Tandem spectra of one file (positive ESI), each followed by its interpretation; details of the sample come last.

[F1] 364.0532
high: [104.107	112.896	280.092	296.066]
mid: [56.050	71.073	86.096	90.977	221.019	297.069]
The ion is C9H21KNNaO8P+. Another ion of the same compound would help confirm this. Confidence 0.91. RT 1.2 min.
Peak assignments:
56.050 C3H6N+
86.096 C5H12N+
104.107 C5H14NO+
280.092 C8H20NNaO6P+ (CHKO2 lost)
296.066 C8H20KNO6P+ (CHNaO2 lost)

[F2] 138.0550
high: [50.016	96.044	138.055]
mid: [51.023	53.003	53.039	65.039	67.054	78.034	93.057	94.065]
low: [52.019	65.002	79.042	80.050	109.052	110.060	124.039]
The ion is C7H8NO2+. Class: Pyridines and derivatives. Confidence 1.00. RT 1.3 min.
Peak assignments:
50.016 C4H2+•
51.023 C4H3+ (C3H5NO2 lost)
53.003 C3HO+ (C4H7NO lost)
53.039 C4H5+ (C3H3NO2 lost)
65.002 C4HO+ (C3H7NO lost)
65.039 C5H5+ (C2H3NO2 lost)
67.054 C5H7+ (C2HNO2 lost)
78.034 C5H4N+ (C2H4O2 lost)
80.050 C5H6N+ (C2H2O2 lost)
93.057 C6H7N+•
94.065 C6H8N+ (CO2 lost)
96.044 C5H6NO+ (C2H2O lost)
110.060 C6H8NO+ (CO lost)
124.039 C6H6NO2+ (CH2 lost)
138.055 C7H8NO2+ precursor

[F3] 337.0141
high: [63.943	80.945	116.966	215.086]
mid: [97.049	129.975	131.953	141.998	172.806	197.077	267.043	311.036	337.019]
No annotation. RT 1.6 min.

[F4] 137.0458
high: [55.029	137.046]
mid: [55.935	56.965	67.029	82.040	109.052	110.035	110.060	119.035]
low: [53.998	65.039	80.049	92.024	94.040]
Ion C5H5N4O+, likely [M+H]+ of C5H4N4O; structure open. Class: Imidazopyrimidines. Confidence 1.00. RT 1.7 min.
Peak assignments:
53.998 C2NO+ (C3H5N3 lost)
55.029 C2H3N2+ (C3H2N2O lost)
67.029 C3H3N2+ (C2H2N2O lost)
82.040 C3H4N3+ (C2HNO lost)
92.024 C4H2N3+ (CH3NO lost)
94.040 C4H4N3+ (HNCO lost)
110.035 C4H4N3O+ (HCN lost)
119.035 C5H3N4+ (H2O lost)
137.046 C5H5N4O+ precursor
Chance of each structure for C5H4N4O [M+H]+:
Hypoxanthine, Oc1ncnc2nc[nH]c12 0.28
Allopurinol, Oc1ncnc2n[nH]cc12 0.18
8H-purin-2-ol, Oc1ncc2c(n1)=NCN=2 0.14
3,4-dihydroimidazo[4,5-b]pyrazin-5-one, O=c1cnc2nc[nH]c2[nH]1 0.06
1H-imidazo[4,5-d][1,2,6]oxadiazepine, C1=NOC=Nc2nc[nH]c21 0.04
something else 0.30

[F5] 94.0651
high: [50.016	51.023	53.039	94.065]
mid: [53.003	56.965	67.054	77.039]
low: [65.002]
The ion is C6H8N+. Confidence 1.00. RT 2.1 min.
Peak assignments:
50.016 C4H2+•
51.023 C4H3+ (C2H5N lost)
53.039 C4H5+ (C2H3N lost)
67.054 C5H7+ (HCN lost)
77.039 C6H5+ (NH3 lost)
94.065 C6H8N+ precursor

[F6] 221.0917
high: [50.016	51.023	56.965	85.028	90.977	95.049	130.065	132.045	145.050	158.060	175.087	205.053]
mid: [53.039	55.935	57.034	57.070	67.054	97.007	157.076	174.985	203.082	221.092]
The ion is C11H13N2O3+. Confidence 0.98. RT 2.3 min.
Peak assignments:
50.016 C4H2+•
51.023 C4H3+ (C7H10N2O3 lost)
53.039 C4H5+ (C7H8N2O3 lost)
57.034 C3H5O+ (C8H8N2O2 lost)
57.070 C4H9+ (C7H4N2O3 lost)
67.054 C5H7+ (C6H6N2O3 lost)
85.028 C4H5O2+ (C7H8N2O lost)
95.049 C6H7O+ (C5H6N2O2 lost)
130.065 C9H8N+ (C2H5NO3 lost)
132.045 C8H6NO+ (C3H7NO2 lost)
157.076 C10H9N2+ (CH2O2 + H2O lost)
158.060 C10H8NO+ (CH5NO2 lost)
175.087 C10H11N2O+ (CH2O2 lost)
203.082 C11H11N2O2+ (H2O lost)
221.092 C11H13N2O3+ precursor

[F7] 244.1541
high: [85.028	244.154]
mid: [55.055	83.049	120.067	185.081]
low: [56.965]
The ion is C12H22NO4+. Class: Fatty Acyls. Confidence 1.00. RT 4.9 min.
Peak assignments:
55.055 C4H7+ (C8H15NO4 lost)
83.049 C5H7O+ (C7H15NO3 lost)
85.028 C4H5O2+ (C8H17NO2 lost)
185.081 C9H13O4+ (C3H9N lost)
244.154 C12H22NO4+ precursor

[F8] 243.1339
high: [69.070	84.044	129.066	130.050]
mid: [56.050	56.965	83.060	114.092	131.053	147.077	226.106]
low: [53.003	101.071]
Ion C11H19N2O4+, likely [M+H]+ of C11H18N2O4; structure open. Class: Carboxylic acids and derivatives. Confidence 0.73. RT 5.3 min.
Peak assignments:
53.003 C3HO+ (C8H18N2O3 lost)
56.050 C3H6N+ (C8H13NO4 lost)
69.070 C5H9+ (C6H10N2O4 lost)
83.060 C4H7N2+ (C7H12O4 lost)
84.044 C4H6NO+ (C7H13NO3 lost)
101.071 C4H9N2O+ (C7H10O3 lost)
114.092 C6H12NO+ (C5H7NO3 lost)
129.066 C5H9N2O2+ (C6H10O2 lost)
130.050 C5H8NO3+ (C6H11NO lost)
147.077 C5H11N2O3+ (C6H8O lost)

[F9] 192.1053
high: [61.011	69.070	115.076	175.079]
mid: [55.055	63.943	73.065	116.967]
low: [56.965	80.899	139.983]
The ion is C8H18NO2S+. Confidence 1.00. RT 5.3 min.
Peak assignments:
55.055 C4H7+ (C4H11NO2S lost)
61.011 C2H5S+ (C6H13NO2 lost)
69.070 C5H9+ (C3H9NO2S lost)
73.065 C4H9O+ (C4H9NOS lost)
115.076 C6H11O2+ (C2H7NS lost)
175.079 C8H15O2S+ (NH3 lost)

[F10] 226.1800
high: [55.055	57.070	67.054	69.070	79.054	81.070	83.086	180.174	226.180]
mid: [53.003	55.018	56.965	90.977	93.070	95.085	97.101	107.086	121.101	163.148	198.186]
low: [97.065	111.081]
The ion is C13H24NO2+. Confidence 1.00. RT 8.9 min.
Peak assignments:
53.003 C3HO+ (C10H23NO lost)
55.018 C3H3O+ (C10H21NO lost)
55.055 C4H7+ (C9H17NO2 lost)
57.070 C4H9+ (C9H15NO2 lost)
67.054 C5H7+ (C8H17NO2 lost)
69.070 C5H9+ (C8H15NO2 lost)
79.054 C6H7+ (C7H17NO2 lost)
81.070 C6H9+ (C7H15NO2 lost)
83.086 C6H11+ (C7H13NO2 lost)
93.070 C7H9+ (C6H15NO2 lost)
95.085 C7H11+ (C6H13NO2 lost)
97.065 C6H9O+ (C7H15NO lost)
97.101 C7H13+ (C6H11NO2 lost)
107.086 C8H11+ (C5H13NO2 lost)
111.081 C7H11O+ (C6H13NO lost)
121.101 C9H13+ (C4H11NO2 lost)
163.148 C12H19+ (CH5NO2 lost)
180.174 C12H22N+ (CH2O2 lost)
198.186 C12H24NO+ (CO lost)
226.180 C13H24NO2+ precursor

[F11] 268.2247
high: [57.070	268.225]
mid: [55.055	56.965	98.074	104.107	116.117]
The ion is C14H31NNaO2+. Another ion of the same compound would help confirm this. Confidence 0.98. RT 9.1 min.
Peak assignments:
55.055 C4H7+
57.070 C4H9+
104.107 C5H14NO+ (C9H17NaO lost)
268.225 C14H31NNaO2+ precursor

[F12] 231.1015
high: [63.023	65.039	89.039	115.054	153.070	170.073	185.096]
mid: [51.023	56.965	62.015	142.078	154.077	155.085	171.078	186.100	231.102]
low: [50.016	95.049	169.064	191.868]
Ion C14H15O3+, likely [M+H]+ of C14H14O3; structure open. Confidence 0.99. RT 9.8 min.
Peak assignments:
51.023 C4H3+ (C10H12O3 lost)
63.023 C5H3+ (C9H12O3 lost)
65.039 C5H5+ (C9H10O3 lost)
89.039 C7H5+ (C7H10O3 lost)
95.049 C6H7O+ (C8H8O2 lost)
115.054 C9H7+ (C5H8O3 lost)
153.070 C12H9+ (C2H6O3 lost)
155.085 C12H11+ (C2H4O3 lost)
169.064 C12H9O+ (C2H6O2 lost)
170.073 C12H10O+•
185.096 C13H13O+ (CH2O2 lost)
231.102 C14H15O3+ precursor

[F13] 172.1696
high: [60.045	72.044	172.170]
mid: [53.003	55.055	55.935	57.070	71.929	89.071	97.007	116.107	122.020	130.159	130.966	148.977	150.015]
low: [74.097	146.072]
Ion C10H22NO+, likely [M+H]+ of C10H21NO; structure open. Confidence 0.94. RT 10.4 min.
Peak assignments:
55.055 C4H7+ (C6H15NO lost)
57.070 C4H9+ (C6H13NO lost)
60.045 C2H6NO+ (C8H16 lost)
72.044 C3H6NO+ (C7H16 lost)
74.097 C4H12N+ (C6H10O lost)
116.107 C6H14NO+ (C4H8 lost)
130.159 C8H20N+ (C2H2O lost)
172.170 C10H22NO+ precursor
Chance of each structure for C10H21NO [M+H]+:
N,N-Dibutylacetamide, CCCCN(CCCC)C(C)=O 0.50
something else 0.50

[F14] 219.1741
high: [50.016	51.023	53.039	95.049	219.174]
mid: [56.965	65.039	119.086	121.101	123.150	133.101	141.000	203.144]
The ion is C15H23O+. Confidence 1.00. RT 11.3 min.
Peak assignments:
50.016 C4H2+•
51.023 C4H3+ (C11H20O lost)
53.039 C4H5+ (C11H18O lost)
65.039 C5H5+ (C10H18O lost)
95.049 C6H7O+ (C9H16 lost)
119.086 C9H11+ (C6H12O lost)
121.101 C9H13+ (C6H10O lost)
133.101 C10H13+ (C5H10O lost)
203.144 C14H19O+ (CH4 lost)
219.174 C15H23O+ precursor

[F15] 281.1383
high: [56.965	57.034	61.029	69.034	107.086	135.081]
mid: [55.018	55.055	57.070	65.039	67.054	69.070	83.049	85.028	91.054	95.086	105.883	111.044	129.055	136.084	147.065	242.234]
The ion is C15H21O5+. Confidence 1.00. RT 11.4 min.
Peak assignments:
55.018 C3H3O+
55.055 C4H7+
57.034 C3H5O+
57.070 C4H9+
61.029 C2H5O2+
65.039 C5H5+
67.054 C5H7+
69.034 C4H5O+
69.070 C5H9+
83.049 C5H7O+ (C10H14O4 lost)
85.028 C4H5O2+ (C11H16O3 lost)
91.054 C7H7+ (C8H14O5 lost)
95.086 C7H11+ (C8H10O5 lost)
107.086 C8H11+ (C7H10O5 lost)
111.044 C6H7O2+ (C9H14O3 lost)
129.055 C6H9O3+ (C9H12O2 lost)
135.081 C9H11O+ (C6H10O4 lost)
147.065 C6H11O4+ (C9H10O lost)
Chance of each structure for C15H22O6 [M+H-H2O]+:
Cc1ccc(C2OC(CO)C(O)C(C(O)CO)O2)cc1C 0.18
Cc1ccc(C2OCC(O)C(C(O)C(O)CO)O2)cc1C 0.08
something else 0.74

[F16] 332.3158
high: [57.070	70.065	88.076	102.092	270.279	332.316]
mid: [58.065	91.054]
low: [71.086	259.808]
The ion is C19H42NO3+. Class: Organonitrogen compounds. Confidence 0.99. RT 11.7 min.
Peak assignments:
57.070 C4H9+
58.065 C3H8N+
70.065 C4H8N+
71.086 C5H11+
88.076 C4H10NO+
91.054 C7H7+
102.092 C5H12NO+
270.279 C17H36NO+ (C2H6O2 lost)
332.316 C19H42NO3+ precursor

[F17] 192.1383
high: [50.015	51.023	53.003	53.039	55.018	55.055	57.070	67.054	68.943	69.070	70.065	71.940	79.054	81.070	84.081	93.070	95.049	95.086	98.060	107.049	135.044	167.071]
The ion is C12H18NO+. Confidence 0.93. RT 11.9 min.
Peak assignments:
50.015 C4H2+•
51.023 C4H3+ (C8H15NO lost)
53.003 C3HO+ (C9H17N lost)
53.039 C4H5+ (C8H13NO lost)
55.018 C3H3O+ (C9H15N lost)
55.055 C4H7+ (C8H11NO lost)
57.070 C4H9+ (C8H9NO lost)
67.054 C5H7+ (C7H11NO lost)
69.070 C5H9+ (C7H9NO lost)
70.065 C4H8N+ (C8H10O lost)
79.054 C6H7+ (C6H11NO lost)
81.070 C6H9+ (C6H9NO lost)
84.081 C5H10N+ (C7H8O lost)
93.070 C7H9+ (C5H9NO lost)
95.049 C6H7O+ (C6H11N lost)
95.086 C7H11+ (C5H7NO lost)
98.060 C5H8NO+ (C7H10 lost)
107.049 C7H7O+ (C5H11N lost)

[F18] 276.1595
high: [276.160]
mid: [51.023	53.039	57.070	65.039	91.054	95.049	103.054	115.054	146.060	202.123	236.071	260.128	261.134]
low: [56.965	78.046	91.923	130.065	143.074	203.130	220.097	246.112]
Ion C16H22NO3+, likely [M+H]+ of C16H21NO3; structure open. Confidence 0.94. RT 12.0 min.
Peak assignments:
51.023 C4H3+
53.039 C4H5+
57.070 C4H9+
65.039 C5H5+
78.046 C6H6+•
91.054 C7H7+ (C9H15NO3 lost)
95.049 C6H7O+ (C10H15NO2 lost)
103.054 C8H7+ (C8H15NO3 lost)
115.054 C9H7+ (C7H15NO3 lost)
130.065 C9H8N+ (C7H14O3 lost)
143.074 C10H9N+•
146.060 C9H8NO+ (C7H14O2 lost)
202.123 C13H16NO+ (C3H6O2 lost)
203.130 C13H17NO+•
220.097 C12H14NO3+ (C4H8 lost)
246.112 C14H16NO3+ (C2H6 lost)
260.128 C15H18NO3+ (CH4 lost)
276.160 C16H22NO3+ precursor

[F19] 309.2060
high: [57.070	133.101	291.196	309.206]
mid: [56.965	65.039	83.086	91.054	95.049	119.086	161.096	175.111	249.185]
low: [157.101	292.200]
The ion is C18H29O4+. Confidence 1.00. RT 12.0 min.
Peak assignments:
57.070 C4H9+
65.039 C5H5+
83.086 C6H11+
91.054 C7H7+
95.049 C6H7O+
119.086 C9H11+ (C9H18O4 lost)
133.101 C10H13+ (C8H16O4 lost)
157.101 C12H13+ (C6H16O4 lost)
161.096 C11H13O+ (C7H16O3 lost)
175.111 C12H15O+ (C6H14O3 lost)
249.185 C16H25O2+ (C2H4O2 lost)
291.196 C18H27O3+ (H2O lost)
309.206 C18H29O4+ precursor

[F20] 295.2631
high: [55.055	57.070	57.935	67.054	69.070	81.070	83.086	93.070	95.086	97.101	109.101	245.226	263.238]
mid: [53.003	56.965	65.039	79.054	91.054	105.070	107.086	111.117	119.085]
The ion is C19H35O2+. Class: Fatty Acyls. Confidence 1.00. RT 12.5 min.
Peak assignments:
53.003 C3HO+
55.055 C4H7+
57.070 C4H9+
65.039 C5H5+
67.054 C5H7+
69.070 C5H9+
79.054 C6H7+
81.070 C6H9+
83.086 C6H11+
91.054 C7H7+
93.070 C7H9+
95.086 C7H11+
97.101 C7H13+ (C12H22O2 lost)
105.070 C8H9+ (C11H26O2 lost)
107.086 C8H11+ (C11H24O2 lost)
109.101 C8H13+ (C11H22O2 lost)
111.117 C8H15+ (C11H20O2 lost)
119.085 C9H11+ (C10H24O2 lost)
245.226 C18H29+ (CH6O2 lost)
263.238 C18H31O+ (CH4O lost)

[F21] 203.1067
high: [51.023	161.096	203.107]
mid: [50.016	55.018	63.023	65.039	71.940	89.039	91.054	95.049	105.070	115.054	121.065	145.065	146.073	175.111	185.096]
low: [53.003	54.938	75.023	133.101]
The ion is C13H15O2+. Confidence 0.99. RT 12.8 min.
Peak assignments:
50.016 C4H2+•
51.023 C4H3+ (C9H12O2 lost)
53.003 C3HO+ (C10H14O lost)
55.018 C3H3O+ (C10H12O lost)
63.023 C5H3+ (C8H12O2 lost)
65.039 C5H5+ (C8H10O2 lost)
89.039 C7H5+ (C6H10O2 lost)
91.054 C7H7+ (C6H8O2 lost)
95.049 C6H7O+ (C7H8O lost)
105.070 C8H9+ (C5H6O2 lost)
115.054 C9H7+ (C4H8O2 lost)
121.065 C8H9O+ (C5H6O lost)
133.101 C10H13+ (C3H2O2 lost)
145.065 C10H9O+ (C3H6O lost)
146.073 C10H10O+•
161.096 C11H13O+ (C2H2O lost)
175.111 C12H15O+ (CO lost)
185.096 C13H13O+ (H2O lost)
203.107 C13H15O2+ precursor

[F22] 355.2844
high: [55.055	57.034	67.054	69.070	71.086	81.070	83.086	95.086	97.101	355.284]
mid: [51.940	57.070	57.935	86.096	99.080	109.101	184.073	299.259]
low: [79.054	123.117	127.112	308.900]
The ion is C21H39O4+. Confidence 0.98. RT 13.1 min.
Peak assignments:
55.055 C4H7+
57.034 C3H5O+
57.070 C4H9+
67.054 C5H7+
69.070 C5H9+
71.086 C5H11+
79.054 C6H7+
81.070 C6H9+
83.086 C6H11+
95.086 C7H11+
97.101 C7H13+
99.080 C6H11O+
109.101 C8H13+
123.117 C9H15+
127.112 C8H15O+
299.259 C18H35O3+ (C3H4O lost)
355.284 C21H39O4+ precursor

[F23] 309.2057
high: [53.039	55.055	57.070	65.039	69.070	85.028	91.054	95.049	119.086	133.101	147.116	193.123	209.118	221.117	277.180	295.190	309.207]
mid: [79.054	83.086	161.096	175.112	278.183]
Ion C18H29O4+, likely [M+H]+ of C18H28O4; structure open. Confidence 0.95. RT 13.2 min.
Peak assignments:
53.039 C4H5+
55.055 C4H7+
57.070 C4H9+
65.039 C5H5+
69.070 C5H9+
79.054 C6H7+
83.086 C6H11+
85.028 C4H5O2+
91.054 C7H7+
95.049 C6H7O+
119.086 C9H11+ (C9H18O4 lost)
133.101 C10H13+ (C8H16O4 lost)
147.116 C11H15+ (C7H14O4 lost)
161.096 C11H13O+ (C7H16O3 lost)
175.112 C12H15O+ (C6H14O3 lost)
193.123 C12H17O2+ (C6H12O2 lost)
209.118 C12H17O3+ (C6H12O lost)
221.117 C13H17O3+ (C5H12O lost)
277.180 C17H25O3+ (CH4O lost)
295.190 C17H27O4+ (CH2 lost)
309.207 C18H29O4+ precursor

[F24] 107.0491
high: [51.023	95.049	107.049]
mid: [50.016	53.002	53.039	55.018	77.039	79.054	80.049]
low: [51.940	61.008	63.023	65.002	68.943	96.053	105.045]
The ion is C7H7O+. Confidence 1.00. RT 13.3 min.
Peak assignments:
50.016 C4H2+•
51.023 C4H3+ (C3H4O lost)
53.002 C3HO+ (C4H6 lost)
53.039 C4H5+ (C3H2O lost)
55.018 C3H3O+ (C4H4 lost)
63.023 C5H3+ (C2H4O lost)
65.002 C4HO+ (C3H6 lost)
77.039 C6H5+ (CH2O lost)
79.054 C6H7+ (CO lost)

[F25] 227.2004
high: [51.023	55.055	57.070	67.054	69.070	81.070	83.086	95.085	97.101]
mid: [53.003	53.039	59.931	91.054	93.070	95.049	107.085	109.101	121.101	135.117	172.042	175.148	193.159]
Ion C14H27O2+, likely [M+H]+ of C14H26O2; structure open. Class: Fatty Acyls. Confidence 0.92. RT 13.8 min.
Peak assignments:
51.023 C4H3+ (C10H24O2 lost)
53.003 C3HO+ (C11H26O lost)
53.039 C4H5+ (C10H22O2 lost)
55.055 C4H7+ (C10H20O2 lost)
57.070 C4H9+ (C10H18O2 lost)
67.054 C5H7+ (C9H20O2 lost)
69.070 C5H9+ (C9H18O2 lost)
81.070 C6H9+ (C8H18O2 lost)
83.086 C6H11+ (C8H16O2 lost)
91.054 C7H7+ (C7H20O2 lost)
93.070 C7H9+ (C7H18O2 lost)
95.049 C6H7O+ (C8H20O lost)
95.085 C7H11+ (C7H16O2 lost)
97.101 C7H13+ (C7H14O2 lost)
107.085 C8H11+ (C6H16O2 lost)
109.101 C8H13+ (C6H14O2 lost)
121.101 C9H13+ (C5H14O2 lost)
175.148 C13H19+ (CH8O2 lost)
193.159 C13H21O+ (CH6O lost)

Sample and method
Organism or sample type: Homo sapiens
Mass spectrometer: Q Exactive
Study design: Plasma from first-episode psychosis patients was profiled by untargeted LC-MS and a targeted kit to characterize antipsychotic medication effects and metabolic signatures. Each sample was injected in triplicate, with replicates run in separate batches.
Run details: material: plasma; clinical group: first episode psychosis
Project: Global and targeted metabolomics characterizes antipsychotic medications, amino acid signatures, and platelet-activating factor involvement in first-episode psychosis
